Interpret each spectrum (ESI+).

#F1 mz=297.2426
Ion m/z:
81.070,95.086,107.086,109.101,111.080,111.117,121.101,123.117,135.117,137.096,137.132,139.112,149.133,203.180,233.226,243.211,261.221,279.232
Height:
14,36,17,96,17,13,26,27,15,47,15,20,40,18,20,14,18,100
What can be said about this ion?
Likely formula C18H32O3 ([M+H]+, ion C18H33O3+). Estimated probability 0.77. RT = 615 s.
Peaks:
  81.070 C6H9+
  95.086 C7H11+
  107.086 C8H11+
  109.101 C8H13+
  111.080 C7H11O+
  111.117 C8H15+
  121.101 C9H13+
  123.117 C9H15+
  135.117 C10H15+
  137.096 C9H13O+
  137.132 C10H17+
  139.112 C9H15O+
  149.133 C11H17+
  203.180 C15H23+ (C3H10O3 lost)
  233.226 C17H29+ (CH2O2 + H2O lost)
  243.211 C18H27+ (3 H2O lost)
  261.221 C18H29O+ (2 H2O lost)
  279.232 C18H31O2+ (H2O lost)

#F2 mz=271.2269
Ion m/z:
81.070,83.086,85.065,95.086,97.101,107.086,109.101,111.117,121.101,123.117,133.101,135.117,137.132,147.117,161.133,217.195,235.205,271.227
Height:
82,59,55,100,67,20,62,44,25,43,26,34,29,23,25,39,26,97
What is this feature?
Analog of 12-Hydroxy lauric acid (O=C(O)CCCCCCCCCCCO); mass difference +54.0470, +C4H6. Ion C16H31O3+, neutral C16H30O3. The scaffold is a hypothesis. RT = 619 s.
Peaks:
  81.070 C6H9+
  83.086 C6H11+
  85.065 C5H9O+
  95.086 C7H11+
  97.101 C7H13+
  107.086 C8H11+
  109.101 C8H13+
  111.117 C8H15+
  121.101 C9H13+
  123.117 C9H15+
  133.101 C10H13+
  135.117 C10H15+
  137.132 C10H17+
  147.117 C11H15+
  217.195 C16H25+ (3 H2O lost)
  235.205 C16H27O+ (2 H2O lost)
  271.227 C16H31O3+ precursor

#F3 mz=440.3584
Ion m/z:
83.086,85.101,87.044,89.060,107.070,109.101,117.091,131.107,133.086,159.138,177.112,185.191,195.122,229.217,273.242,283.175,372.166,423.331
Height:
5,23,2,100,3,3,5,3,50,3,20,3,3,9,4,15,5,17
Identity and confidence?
Likely formula C22H46O7 ([M+NH4]+, ion C22H50NO7+). Estimated probability 0.98. RT = 621 s.
Possible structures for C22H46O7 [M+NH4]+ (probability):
  CCCCCCCCCCOCCOCCOCCOCCOCCOCCO (0.45)
  CC(C)CCCCCCCOCCOCCOCCOCCOCCOCCO (0.06)
  something else (0.49)
Peaks:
  83.086 C6H11+
  85.101 C6H13+
  89.060 C4H9O2+
  117.091 C6H13O2+
  133.086 C6H13O3+
  177.112 C8H17O4+
  229.217 C14H29O2+
  283.175 C12H27O7+
  423.331 C22H47O7+ (NH3 lost)

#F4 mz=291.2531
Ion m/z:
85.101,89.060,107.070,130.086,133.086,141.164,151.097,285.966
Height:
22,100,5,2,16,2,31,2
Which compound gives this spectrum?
The ion is C16H35O4+. Estimated probability 1.00. RT = 623 s.
Peaks:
  85.101 C6H13+
  107.070 C4H11O3+
  151.097 C6H15O4+

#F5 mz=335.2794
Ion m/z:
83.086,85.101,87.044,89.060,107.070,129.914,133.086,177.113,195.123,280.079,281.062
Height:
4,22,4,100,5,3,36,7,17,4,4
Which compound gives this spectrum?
Likely formula C18H38O5 ([M+H]+, ion C18H39O5+). Estimated probability 0.98. RT = 623 s.
Possible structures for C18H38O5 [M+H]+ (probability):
  2-[2-[2-(2-decoxyethoxy)ethoxy]ethoxy]ethanol, CCCCCCCCCCOCCOCCOCCOCCO (0.30)
  2-[2-[2-[2-(3-methylnonoxy)ethoxy]ethoxy]ethoxy]ethanol, CCCCCCC(C)CCOCCOCCOCCOCCO (0.07)
  2-[2-[2-[2-(8-methylnonoxy)ethoxy]ethoxy]ethoxy]ethanol, CC(C)CCCCCCCOCCOCCOCCOCCO (0.06)
  2-[2-[2-[2-(7-methylnonoxy)ethoxy]ethoxy]ethoxy]ethanol, CCC(C)CCCCCCOCCOCCOCCOCCO (0.03)
  something else (0.54)
Peaks:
  85.101 C6H13+
  107.070 C4H11O3+
  195.123 C8H19O5+

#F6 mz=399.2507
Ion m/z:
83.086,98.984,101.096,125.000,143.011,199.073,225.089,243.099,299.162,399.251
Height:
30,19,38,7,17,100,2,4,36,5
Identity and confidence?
Level 2: Tri(butoxyethyl)phosphate | C18H39O7P | [M+H]+ | O(CCOCCCC)P(=O)(OCCOCCCC)OCCOCCCC. RT = 626 s.
Peaks:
  83.086 C6H11+
  98.984 H4O4P+
  101.096 C6H13O+ (*CCOCCCC)
  125.000 C2H6O4P+
  143.011 C2H8O5P+
  199.073 C6H16O5P+
  225.089 C8H18O5P+
  243.099 C8H20O6P+
  299.162 C12H28O6P+ (*OP(=O)(OCCOCCCC)OCCOCCCC)
  399.251 C18H40O7P+ precursor

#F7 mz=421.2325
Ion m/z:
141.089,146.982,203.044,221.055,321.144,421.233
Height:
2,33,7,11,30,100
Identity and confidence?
Likely formula C18H39O7P ([M+Na]+, ion C18H39NaO7P+). Likely class: Organic phosphoric acids and derivatives. Estimated probability 1.00. RT = 626 s.
Possible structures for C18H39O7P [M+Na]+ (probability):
  Tri(butoxyethyl)phosphate, CCCCOCCOP(=O)(OCCOCCCC)OCCOCCCC (0.17)
  something else (0.83)
Peaks:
  141.089 C6H14NaO2+
  146.982 C2H5NaO4P+
  203.044 C6H13NaO4P+
  221.055 C6H15NaO5P+
  321.144 C12H27NaO6P+
  421.233 C18H39NaO7P+ precursor

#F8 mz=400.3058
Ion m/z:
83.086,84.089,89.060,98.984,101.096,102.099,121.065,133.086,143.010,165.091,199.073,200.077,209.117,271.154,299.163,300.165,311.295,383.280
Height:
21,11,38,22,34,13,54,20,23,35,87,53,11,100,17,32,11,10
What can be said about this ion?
Likely formula C22H38O5 ([M+NH4]+, ion C22H42NO5+). Likely class: Benzene and substituted derivatives. Estimated probability 0.99. RT = 627 s.
Possible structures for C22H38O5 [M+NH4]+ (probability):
  Triton X-45(n=4), CC(C)(C)CC(C)(C)c1ccc(OCCOCCOCCOCCO)cc1 (0.44)
  something else (0.56)
Peaks:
  83.086 C6H11+
  101.096 C6H13O+
  121.065 C8H9O+
  165.091 C10H13O2+
  209.117 C12H17O3+
  271.154 C14H23O5+
  311.295 C20H39O2+ (C2H3NO3 lost)
  383.280 C22H39O5+ (NH3 lost)

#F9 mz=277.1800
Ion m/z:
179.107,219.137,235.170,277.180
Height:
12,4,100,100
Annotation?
The ion is C17H25O3+. Estimated probability 0.99. RT = 628 s.
Peaks:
  179.107 C11H15O2+ (C6H10O lost)
  235.170 C15H23O2+ (C2H2O lost)
  277.180 C17H25O3+ precursor

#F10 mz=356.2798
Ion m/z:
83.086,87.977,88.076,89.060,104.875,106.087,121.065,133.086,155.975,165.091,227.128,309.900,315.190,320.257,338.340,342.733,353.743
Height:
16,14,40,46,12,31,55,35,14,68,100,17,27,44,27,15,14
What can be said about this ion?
The ion is C20H38NO4+. Estimated probability 0.97. RT = 628 s.
Peaks:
  83.086 C6H11+
  121.065 C8H9O+
  165.091 C10H13O2+
  227.128 C12H19O4+

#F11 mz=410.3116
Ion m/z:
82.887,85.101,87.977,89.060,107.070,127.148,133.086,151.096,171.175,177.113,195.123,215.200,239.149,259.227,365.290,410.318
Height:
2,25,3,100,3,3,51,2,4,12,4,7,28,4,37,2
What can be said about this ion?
Likely formula C20H40O7 ([M+NH4]+, ion C20H44NO7+). Likely class: Carboxylic acids and derivatives. Estimated probability 0.91. RT = 631 s.
Possible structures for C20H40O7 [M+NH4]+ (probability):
  CCCCCCCCCOCCOCCOCCOCCOCCOC=O (in silico) (0.14)
  something else (0.86)
Peaks:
  85.101 C6H13+
  89.060 C4H9O2+
  133.086 C6H13O3+
  177.113 C8H17O4+
  195.123 C8H19O5+
  215.200 C13H27O2+
  239.149 C10H23O6+
  259.227 C15H31O3+
  365.290 C19H41O6+ (CH3NO lost)

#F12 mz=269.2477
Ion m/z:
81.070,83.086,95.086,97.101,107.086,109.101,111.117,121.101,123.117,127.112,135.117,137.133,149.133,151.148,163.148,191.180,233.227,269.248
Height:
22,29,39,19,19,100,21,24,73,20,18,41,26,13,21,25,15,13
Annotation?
Likely formula C17H32O2 ([M+H]+, ion C17H33O2+). Estimated probability 0.83. RT = 632 s.
Peaks:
  81.070 C6H9+
  83.086 C6H11+
  95.086 C7H11+
  97.101 C7H13+
  107.086 C8H11+
  109.101 C8H13+
  111.117 C8H15+
  121.101 C9H13+
  123.117 C9H15+
  127.112 C8H15O+
  135.117 C10H15+
  137.133 C10H17+
  151.148 C11H19+
  191.180 C14H23+ (C3H10O2 lost)
  233.227 C17H29+ (2 H2O lost)
  269.248 C17H33O2+ precursor

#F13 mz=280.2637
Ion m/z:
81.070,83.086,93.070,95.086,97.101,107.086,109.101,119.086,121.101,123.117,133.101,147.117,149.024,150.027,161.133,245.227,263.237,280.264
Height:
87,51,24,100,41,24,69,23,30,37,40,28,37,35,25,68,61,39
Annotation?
The ion is C18H34NO+. Estimated probability 0.99. RT = 637 s.
Peaks:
  81.070 C6H9+
  83.086 C6H11+
  93.070 C7H9+
  95.086 C7H11+
  97.101 C7H13+
  107.086 C8H11+
  109.101 C8H13+
  119.086 C9H11+
  121.101 C9H13+
  123.117 C9H15+
  133.101 C10H13+
  147.117 C11H15+
  245.227 C18H29+ (H2O + NH3 lost)
  263.237 C18H31O+ (NH3 lost)
  280.264 C18H34NO+ precursor

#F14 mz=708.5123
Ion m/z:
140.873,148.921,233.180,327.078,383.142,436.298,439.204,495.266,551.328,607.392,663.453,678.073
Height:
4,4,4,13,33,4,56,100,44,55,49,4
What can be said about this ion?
Unknown. RT = 638 s

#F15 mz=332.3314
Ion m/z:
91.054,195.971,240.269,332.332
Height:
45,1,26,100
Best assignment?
The ion is C23H42N+. Estimated probability 1.00. RT = 639 s.
Peaks:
  91.054 C7H7+
  240.269 C16H34N+ (C7H8 lost)
  332.332 C23H42N+ precursor

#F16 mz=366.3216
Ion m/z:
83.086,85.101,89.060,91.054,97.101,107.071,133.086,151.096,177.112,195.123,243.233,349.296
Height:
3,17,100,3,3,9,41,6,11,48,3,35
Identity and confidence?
Likely formula C19H40O5 ([M+NH4]+, ion C19H44NO5+). Likely class: Organooxygen compounds. Estimated probability 0.99. RT = 641 s.
Possible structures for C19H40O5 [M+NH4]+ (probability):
  2-[2-[2-(2-undecoxyethoxy)ethoxy]ethoxy]ethanol, CCCCCCCCCCCOCCOCCOCCOCCO (0.49)
  something else (0.51)
Peaks:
  85.101 C6H13+
  107.071 C4H11O3+
  151.096 C6H15O4+
  195.123 C8H19O5+
  349.296 C19H41O5+ (NH3 lost)

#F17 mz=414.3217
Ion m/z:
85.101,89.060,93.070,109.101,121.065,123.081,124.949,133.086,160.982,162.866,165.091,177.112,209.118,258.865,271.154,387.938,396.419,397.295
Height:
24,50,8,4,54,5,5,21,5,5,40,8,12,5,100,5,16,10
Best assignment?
The ion is C23H44NO5+. Estimated probability 1.00. RT = 645 s.
Peaks:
  85.101 C6H13+
  93.070 C7H9+
  109.101 C8H13+
  121.065 C8H9O+
  123.081 C8H11O+
  165.091 C10H13O2+
  209.118 C12H17O3+
  271.154 C14H23O5+
  397.295 C23H41O5+ (NH3 lost)

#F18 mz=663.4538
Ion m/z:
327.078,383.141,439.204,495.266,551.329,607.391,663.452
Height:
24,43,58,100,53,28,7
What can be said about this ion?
C42H63O4P, seen as [M+H]+. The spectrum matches Tris(2,4-di-tert-butylphenyl)phosphate, CC(C)(C)c1ccc(OP(=O)(Oc2ccc(C(C)(C)C)cc2C(C)(C)C)Oc2ccc(C(C)(C)C)cc2C(C)(C)C)c(C(C)(C)C)c1 (MSI level 2). RT = 646 s.
Peaks:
  383.141 C22H24O4P+
  439.204 C26H32O4P+
  495.266 C30H40O4P+
  551.329 C34H48O4P+
  607.391 C38H56O4P+ (C4H8 lost)
  663.452 C42H64O4P+ precursor

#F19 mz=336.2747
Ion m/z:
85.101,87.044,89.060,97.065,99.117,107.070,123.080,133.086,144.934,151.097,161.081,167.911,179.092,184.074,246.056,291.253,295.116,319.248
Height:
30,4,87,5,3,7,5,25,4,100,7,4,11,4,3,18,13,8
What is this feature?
Likely formula C17H34O5 ([M+NH4]+, ion C17H38NO5+). Likely class: Carboxylic acids and derivatives. Estimated probability 0.98. RT = 650 s.
Possible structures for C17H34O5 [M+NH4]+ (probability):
  CCCCCCCCCCOCCOCCOCCOC=O (in silico) (0.17)
  something else (0.83)
Peaks:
  85.101 C6H13+
  87.044 C4H7O2+
  97.065 C6H9O+
  107.070 C4H11O3+
  123.080 C8H11O+
  151.097 C6H15O4+
  161.081 C7H13O4+
  179.092 C7H15O5+
  291.253 C16H35O4+ (CH3NO lost)
  319.248 C17H35O5+ (NH3 lost)

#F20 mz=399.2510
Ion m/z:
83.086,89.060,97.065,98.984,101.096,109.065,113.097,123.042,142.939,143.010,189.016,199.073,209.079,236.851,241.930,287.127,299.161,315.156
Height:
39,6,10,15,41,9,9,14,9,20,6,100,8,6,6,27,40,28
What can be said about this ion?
Level 3: C18H39O7P | [M+H]+ | Tri(butoxyethyl)phosphate or isomer | CCCCOCCOP(=O)(OCCOCCCC)OCCOCCCC. RT = 650 s.
Peaks:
  83.086 C6H11+
  98.984 H4O4P+
  101.096 C6H13O+
  143.010 C2H8O5P+
  199.073 C6H16O5P+
  299.161 C12H28O6P+

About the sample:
Acquired on: Q Exactive
This injection: method: C18 reverse phase, Q Exactive, positive ESI; run type: pooled QC
Study: Lab ETNP 2017 and 2018
Keywords: DOM, marine metabolomes
